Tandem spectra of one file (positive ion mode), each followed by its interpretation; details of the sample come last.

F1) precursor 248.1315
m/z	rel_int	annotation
159.084	100	C8H15OS+ loss of C3H7NO2
122.027	62	C3H8NO2S+ loss of C8H14O
127.112	44	C8H15O+ loss of C3H7NO2S
109.101	12	C8H13+ loss of C3H9NO3S
160.087	12
161.099	10	C8H17OS+ loss of C3H5NO2
67.055	9	C5H7+ loss of C6H15NO3S
57.034	7	C3H5O+ loss of C8H17NO2S
69.070	7	C5H9+ loss of C6H13NO3S
161.080	6
Annotation?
Likely formula C11H21NO3S ([M+H]+, ion C11H22NO3S+). Likely class: Carboxylic acids and derivatives. Retention 2.6 min.
Chance of each structure for C11H21NO3S [M+H]+: CCCCCC(=O)CCSCC(N)C(=O)O (in silico), p=16% | other, p=84%

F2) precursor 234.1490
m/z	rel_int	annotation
216.138	100	C14H18NO+ loss of H2O
101.060	80	C5H9O2+ loss of C9H11N
201.115	74	C13H15NO+•
217.141	19
202.118	13
188.107	8	C12H14NO+ loss of C2H6O
234.148	6	precursor
159.065	6
173.084	4
179.107	3
Best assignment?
Composition C14H20NO2+; not identified further. Retention 2.7 min.

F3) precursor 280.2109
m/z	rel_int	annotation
113.060	100	C6H9O2+ loss of C7H21NO3
101.060	88	C5H9O2+ loss of C8H21NO3
149.025	13
136.063	11
227.130	8
234.962	7
207.163	7
125.098	6
189.114	6
69.034	6	C4H5O+
What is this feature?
Likely formula C13H26O5 ([M+NH4]+, ion C13H30NO5+). Retention 2.7 min.

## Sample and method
Sample origin: Mus musculus
Instrument: Q-Exactive
Preparation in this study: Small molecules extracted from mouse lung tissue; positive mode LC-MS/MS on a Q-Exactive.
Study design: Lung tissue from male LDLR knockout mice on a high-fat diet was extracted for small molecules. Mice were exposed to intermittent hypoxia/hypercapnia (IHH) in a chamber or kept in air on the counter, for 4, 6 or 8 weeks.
Genotype: LDLR knockout
Material: lung tissue
Method: positive mode LC-MS/MS, Q-Exactive
Medium: high-fat diet
Data set: Mouse Lung Tissue Extract
Keywords: Mouse, Lung
